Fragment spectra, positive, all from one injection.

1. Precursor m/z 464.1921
84.081	4
86.097	3
112.076	5 C6H10NO+
137.060	15 C8H9O2+
143.049	2
175.076	3
203.071	84 C12H11O3+
204.074	11
288.159	100 C17H22NO3+
289.163	20
464.191	6 C23H30NO9+ (precursor)
Annotation: Likely formula C23H29NO9 ([M+H]+, ion C23H30NO9+). Class: Organooxygen compounds. Estimated probability 0.98. Elutes at 204 s.
Possible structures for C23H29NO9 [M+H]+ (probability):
COc1cc(C=CC=CC(=O)N2CCCCC2)ccc1OC1OC(C(=O)O)C(O)C(O)C1O (in silico), p=21%
COc1ccc(C=CC=CC(=O)N2CCCCC2)cc1OC1OC(C(=O)O)C(O)C(O)C1O (in silico), p=3%
other, p=76%

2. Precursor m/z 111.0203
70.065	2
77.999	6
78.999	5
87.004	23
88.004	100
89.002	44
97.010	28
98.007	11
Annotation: Not annotated. Elutes at 204 s.

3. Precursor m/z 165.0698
84.960	6
120.081	2
152.062	66 C12H8+•
165.070	100 C13H9+ (precursor)
Annotation: Composition C13H9+; not identified further. Estimated probability 0.96. Elutes at 204 s.

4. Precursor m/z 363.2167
97.065	23 C6H9O+
109.065	11 C7H9O+
119.086	10 C9H11+
121.065	100 C8H9O+
123.081	14 C8H11O+
135.081	12 C9H11O+
143.086	13 C11H11+
145.101	14 C11H13+
147.117	12 C11H15+
163.112	9 C11H15O+
241.159	9 C17H21O+
267.174	19 C19H23O+
269.191	13 C19H25O+
297.185	10 C20H25O2+
309.185	22 C21H25O2+
327.196	30 C21H27O3+
345.206	14 C21H29O4+
363.217	98 C21H31O5+ (precursor)
Annotation: [M+H]+, C21H30O5, CC12CCC(=O)C=C1CCC1C2C(O)CC2(C)C1CCC2(O)C(=O)CO, Hydrocortisone [level 2]. Elutes at 207 s.

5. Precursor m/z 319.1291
56.965	7
84.911	8
97.065	8 C6H9O+
115.075	6 C6H11O2+
175.043	12
213.103	7 C13H13N2O+
241.097	100 C14H13N2O2+
242.101	14
255.113	37 C15H15N2O2+
256.097	42 C15H14NO3+
269.095	6
275.059	51
277.091	7
283.108	40 C16H15N2O3+
287.101	8
293.070	66
301.119	37 C16H17N2O4+
302.103	28 C16H16NO5+
Annotation: Composition C16H19N2O5+; not identified further. Estimated probability 0.93. Elutes at 207 s.

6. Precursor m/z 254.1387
145.101	17 C11H13+
163.075	25 C10H11O2+
164.079	5
167.086	27
173.096	8 C12H13O+
191.107	100 C12H15O2+
192.111	14
219.102	90 C13H15O3+
220.105	12
254.139	34 C13H20NO4+ (precursor)
Annotation: Best structure, with high confidence: Ibuprofen carboxy acid, CC(Cc1ccc(C(C)C(=O)O)cc1)C(=O)O (C13H16O4, [M+NH4]+). Class: Phenylpropanoic acids. Estimated probability 0.92. Elutes at 208 s.
Possible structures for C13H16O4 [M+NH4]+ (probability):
Ibuprofen carboxy acid, CC(Cc1ccc(C(C)C(=O)O)cc1)C(=O)O, p=92%
other, p=8%

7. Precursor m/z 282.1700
60.957	5
86.019	5
116.112	6
136.906	5
145.101	10 C11H13+
161.096	100 C11H13O+
193.086	28 C11H13O3+
207.102	27 C12H15O3+
221.117	55 C13H17O3+
239.128	13 C13H19O4+
Annotation: Composition C15H24NO4+; not identified further. Estimated probability 0.99. Elutes at 208 s.

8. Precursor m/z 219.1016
107.049	5 C7H7O+
117.070	3 C9H9+
119.086	1
145.101	37 C11H13+
146.073	2
146.105	4
155.086	17 C12H11+
156.089	2
163.075	52 C10H11O2+
164.079	6
173.096	50 C12H13O+
174.100	7
191.107	31 C12H15O2+
192.111	4
201.091	1
219.102	100 C13H15O3+ (precursor)
Annotation: Composition C13H15O3+; not identified further. Class: Phenylpropanoic acids. Estimated probability 1.00. Elutes at 209 s.

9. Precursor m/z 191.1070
91.054	5 C7H7+
107.049	14 C7H7O+
117.070	45 C9H9+
118.073	3
118.078	3
119.086	5 C9H11+
128.019	4
145.101	100 C11H13+
146.105	12
163.075	39 C10H11O2+
164.079	4
191.107	41 C12H15O2+ (precursor)
Annotation: Composition C12H15O2+; not identified further. Possibly formed in the source. Estimated probability 1.00. Elutes at 209 s.

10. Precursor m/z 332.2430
60.081	11 C3H10N+
69.070	2
85.028	100 C4H5O2+
86.032	6
103.039	4 C4H7O3+
113.060	2
135.117	5 C10H15+
144.102	3
145.050	9 C6H9O4+
153.127	3
239.021	4
249.042	2
255.159	4
263.036	3
273.169	3
293.032	3
311.043	2
332.243	65 C17H34NO5+ (precursor)
Annotation: Lipid: CAR 10:0;O (C17H33NO5, [M+H]+). Elutes at 210 s.

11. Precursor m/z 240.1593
91.889	12
93.070	11 C7H9+
95.086	14 C7H11+
100.112	16
111.044	10 C6H7O2+
121.102	15 C9H13+
123.081	37 C8H11O+
159.117	35 C12H15+
163.075	100 C10H11O2+
164.079	12
177.091	15 C11H13O2+
177.128	12 C12H17O+
178.131	9
181.086	11 C10H13O3+
183.102	21 C10H15O3+
205.123	82 C13H17O2+
206.126	10
223.133	11 C13H19O3+
Annotation: Likely formula C13H18O3 ([M+NH4]+, ion C13H22NO3+). Estimated probability 0.93. Elutes at 212 s.
Possible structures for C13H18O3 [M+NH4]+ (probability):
2-Hydroxyibuprofen, CC(C(=O)O)c1ccc(CC(C)(C)O)cc1, p=45%
5-(2-methylprop-2-enyl)-3-(4-oxopentylidene)oxolan-2-one, C=C(C)CC1CC(=CCCC(C)=O)C(=O)O1, p=4%
other, p=51%

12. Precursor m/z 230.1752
95.086	6 C7H11+
97.065	9 C6H9O+
109.101	13 C8H13+
111.081	7 C7H11O+
119.086	9 C9H11+
121.101	31 C9H13+
122.105	6
137.096	35 C9H13O+
149.133	32 C11H17+
155.107	5 C9H15O2+
159.117	6 C12H15+
177.128	39 C12H17O+
178.131	6
185.096	11
195.138	100 C12H19O2+
196.142	17
212.165	14 C12H22NO2+
213.149	9 C12H21O3+
Annotation: Composition C12H24NO3+; not identified further. Estimated probability 1.00. Elutes at 213 s.

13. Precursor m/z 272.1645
88.076	18 C4H10NO+
153.029	4
155.086	2 C12H11+
167.086	100 C13H11+
168.089	13
183.081	3
201.012	2
232.986	14
Annotation: Level 3: C17H21NO2 | [M+H]+ | Diphenhydramine-N-oxide or isomer | C[N+](C)([O-])CCOC(c1ccccc1)c1ccccc1. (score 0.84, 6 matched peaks). Elutes at 214 s.

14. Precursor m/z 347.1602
85.028	22 C4H5O2+
96.044	15 C5H6NO+
101.023	14 C4H5O3+
115.039	38 C5H7O3+
136.076	17 C8H10NO+
148.076	15 C9H10NO+
174.092	41 C11H12NO+
187.123	12 C12H15N2+
188.071	13 C11H10NO2+
191.082	82 C10H11N2O2+
215.118	100 C13H15N2O+
216.102	38 C13H14NO2+
216.121	21
226.107	11 C11H16NO4+
231.113	32 C13H15N2O2+
269.128	22 C16H17N2O2+
329.150	21 C18H21N2O4+
347.160	27 C18H23N2O5+ (precursor)
Annotation: Tentative composition C18H23N2O5+. Estimated probability 0.75. Elutes at 215 s.

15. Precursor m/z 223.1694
67.055	22 C5H7+
79.054	20 C6H7+
81.070	28 C6H9+
93.070	100 C7H9+
95.086	29 C7H11+
107.086	66 C8H11+
109.101	26 C8H13+
121.101	32 C9H13+
135.081	38 C9H11O+
137.965	29
141.959	22
149.096	37 C10H13O+
155.975	49
163.148	68 C12H19+
177.957	30
200.973	35
205.159	27 C14H21O+
223.169	20 C14H23O2+ (precursor)
Annotation: Composition C14H23O2+; not identified further. Estimated probability 0.97. Elutes at 219 s.

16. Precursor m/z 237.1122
67.055	6 C5H7+
81.070	7 C6H9+
90.977	9
102.055	6
111.044	6 C6H7O2+
123.081	10 C8H11O+
135.081	32 C9H11O+
137.097	9 C9H13O+
157.101	11 C12H13+
159.117	10 C12H15+
172.978	15
177.091	20 C11H13O2+
179.107	14 C11H15O2+
193.087	10 C11H13O3+
195.102	100 C11H15O3+
196.106	12
197.081	6 C10H13O4+
213.923	21
Annotation: Composition C13H17O4+; not identified further. Estimated probability 0.98. Elutes at 219 s.

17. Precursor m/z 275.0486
86.006	4
121.029	5 C7H5O2+
132.012	17 C4H6NO2S+
144.045	100 C9H6NO+
145.048	11
275.049	7 C13H11N2O3S+ (precursor)
Annotation: Likely formula C13H10N2O3S ([M+H]+, ion C13H11N2O3S+). Estimated probability 0.98. Elutes at 222 s.
Possible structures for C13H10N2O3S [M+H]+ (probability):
Indolokine A4, O=C(C1=NC(C(=O)O)CS1)c1c[nH]c2ccccc12, p=49%
other, p=51%

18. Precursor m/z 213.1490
67.055	26 C5H7+
81.070	66 C6H9+
85.101	43 C6H13+
88.076	41
93.070	37 C7H9+
95.086	100 C7H11+
97.065	40 C6H9O+
109.102	26 C8H13+
113.096	42 C7H13O+
119.086	46 C9H11+
133.102	29 C10H13+
135.117	36 C10H15+
149.133	36 C11H17+
153.128	46 C10H17O+
161.132	42
177.128	39 C12H17O+
195.139	34 C12H19O2+
213.149	41 C12H21O3+ (precursor)
Annotation: Composition C12H21O3+; not identified further. Estimated probability 0.96. Elutes at 222 s.

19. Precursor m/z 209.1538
57.070	8 C4H9+
81.070	7 C6H9+
84.960	6
85.065	4 C5H9O+
93.070	5 C7H9+
97.065	4 C6H9O+
109.065	6 C7H9O+
117.960	6
121.101	6 C9H13+
123.081	5 C8H11O+
123.117	5 C9H15+
137.097	3 C9H13O+
139.124	5
147.117	5 C11H15+
151.112	6 C10H15O+
153.091	11 C9H13O2+
163.112	7 C11H15O+
209.154	100 C13H21O2+ (precursor)
Annotation: Composition C13H21O2+; not identified further. Estimated probability 1.00. Elutes at 224 s.
Possible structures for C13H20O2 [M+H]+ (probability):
CC(=O)C=CC12OC1(C)CCCC2(C)C, p=41%
hydroxy-beta-ionone, CC(=O)C=CC1=C(C)CC(O)CC1(C)C, p=4%
other, p=55%

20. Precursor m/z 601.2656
91.888	3
243.113	6 C14H15N2O2+
271.144	7 C16H19N2O2+
285.123	17 C16H17N2O3+
286.127	3
299.139	100 C17H19N2O3+
300.143	21
303.134	12 C16H19N2O4+
304.138	2
Annotation: Composition C33H37N4O7+; not identified further. Class: Tetrapyrroles and derivatives. Estimated probability 0.95. Elutes at 225 s.

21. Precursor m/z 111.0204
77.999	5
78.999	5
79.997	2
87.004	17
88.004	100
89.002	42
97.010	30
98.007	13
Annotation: No annotation. Elutes at 226 s.

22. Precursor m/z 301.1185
95.086	3
99.044	4 C5H7O2+
112.100	5
164.920	8
171.045	3
201.055	26 C12H9O3+
225.078	13 C14H11NO2+•
227.082	6 C13H11N2O2+
227.118	15 C14H15N2O+
232.985	3
240.089	6
241.098	7 C14H13N2O2+
255.113	100 C15H15N2O2+
256.097	3
256.117	17
267.089	4
283.108	10 C16H15N2O3+
301.119	11 C16H17N2O4+ (precursor)
Annotation: Likely formula C16H16N2O4 ([M+H]+, ion C16H17N2O4+). Estimated probability 0.90. Elutes at 228 s.

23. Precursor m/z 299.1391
198.116	3 C13H14N2+•
211.123	3 C14H15N2+
212.131	4 C14H16N2+•
225.102	4 C14H13N2O+
226.109	1
238.123	1 C16H16NO+
239.118	4 C15H15N2O+
240.126	4 C15H16N2O+•
254.118	4 C16H16NO2+
255.112	6 C15H15N2O2+
256.121	2 C15H16N2O2+•
257.128	4 C15H17N2O2+
271.144	20 C16H19N2O2+
272.148	3
282.112	2 C17H16NO3+
284.116	5 C16H16N2O3+•
285.119	1
299.139	100 C17H19N2O3+ (precursor)
Annotation: Tentative composition C17H19N2O3+. Estimated probability 0.52. Elutes at 229 s.

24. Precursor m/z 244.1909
67.055	5 C5H7+
69.070	6 C5H9+
81.070	14 C6H9+
83.086	10 C6H11+
95.086	8 C7H11+
97.101	7 C7H13+
107.086	7 C8H11+
121.101	6 C9H13+
142.159	7 C9H20N+
163.148	18 C12H19+
173.133	5 C13H17+
180.175	31 C12H22N+
181.159	6 C12H21O+
198.186	6 C12H24NO+
208.170	14 C13H22NO+
226.180	100 C13H24NO2+
227.184	17
229.126	10
Annotation: Likely formula C13H25NO3 ([M+H]+, ion C13H26NO3+). Class: Fatty Acyls. Estimated probability 0.97. Elutes at 229 s.
Possible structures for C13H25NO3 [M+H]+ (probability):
13-amino-13-oxotridecanoic acid, NC(=O)CCCCCCCCCCCC(=O)O (in silico), p=21%
other, p=79%

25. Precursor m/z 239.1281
57.034	6 C3H5O+
59.050	83 C3H7O+
81.070	3
90.977	22
105.034	88 C7H5O+
106.037	7
117.091	4
121.102	4 C9H13+
123.081	12 C8H11O+
137.060	9 C8H9O2+
145.101	4
158.154	5
159.117	4
163.075	100 C10H11O2+
163.112	6 C11H15O+
164.079	9
205.123	10
221.154	5
Annotation: Likely formula C13H18O4 ([M+H]+, ion C13H19O4+). Class: Benzene and substituted derivatives. Estimated probability 0.95. Elutes at 231 s.
Possible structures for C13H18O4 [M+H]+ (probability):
1-(2-hydroxypropoxy)propan-2-yl benzoate, CC(O)COCC(C)OC(=O)c1ccccc1, p=10%
other, p=90%

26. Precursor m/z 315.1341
85.029	6 C4H5O2+
96.044	3 C5H6NO+
136.076	7 C8H10NO+
138.055	3 C7H8NO2+
148.076	4 C9H10NO+
150.091	5 C9H12NO+
174.092	4 C11H12NO+
188.071	4 C11H10NO2+
190.087	3 C11H12NO2+
191.082	7 C10H11N2O2+
243.113	5 C14H15N2O2+
255.113	4 C15H15N2O2+
269.129	5 C16H17N2O2+
273.123	3 C15H17N2O3+
287.139	13 C16H19N2O3+
297.123	3 C17H17N2O3+
300.111	5 C16H16N2O4+•
315.134	100 C17H19N2O4+ (precursor)
Annotation: Likely formula C17H18N2O4 ([M+H]+, ion C17H19N2O4+). Estimated probability 0.76. Elutes at 232 s.

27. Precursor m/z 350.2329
60.081	9 C3H10N+
85.029	100 C4H5O2+
86.032	3
99.044	3
144.102	3
161.133	42 C12H17+
162.136	5
291.159	11 C17H23O4+
292.162	2
350.233	53 C20H32NO4+ (precursor)
Annotation: Composition C20H32NO4+; not identified further. Estimated probability 1.00. Elutes at 233 s.

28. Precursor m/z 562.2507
69.034	6 C4H5O+
85.029	5 C4H5O2+
97.029	5 C5H5O2+
113.023	2
127.039	10 C6H7O3+
141.018	6 C6H5O4+
145.050	3
161.133	100 C12H17+
162.136	13
207.138	6 C13H19O2+
333.170	2
341.114	2
351.180	13 C19H27O6+
352.183	3
Annotation: Likely formula C25H36O13 ([M+NH4]+, ion C25H40NO13+). Class: Organooxygen compounds. Estimated probability 0.99. Elutes at 233 s.

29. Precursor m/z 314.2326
60.081	15 C3H10N+
69.070	3
85.029	100 C4H5O2+
86.032	4
144.102	3
255.159	7 C14H23O4+
314.233	36 C17H32NO4+ (precursor)
Annotation: Level 3: CAR 10:1 | C17H31NO4 | [M+H]+. Elutes at 234 s.

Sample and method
Organism: Homo sapiens
MS platform: Q Exactive
Study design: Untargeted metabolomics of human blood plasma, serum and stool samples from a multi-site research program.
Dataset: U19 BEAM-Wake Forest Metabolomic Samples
Keywords: Serum, Plasma, Fecal
MassIVE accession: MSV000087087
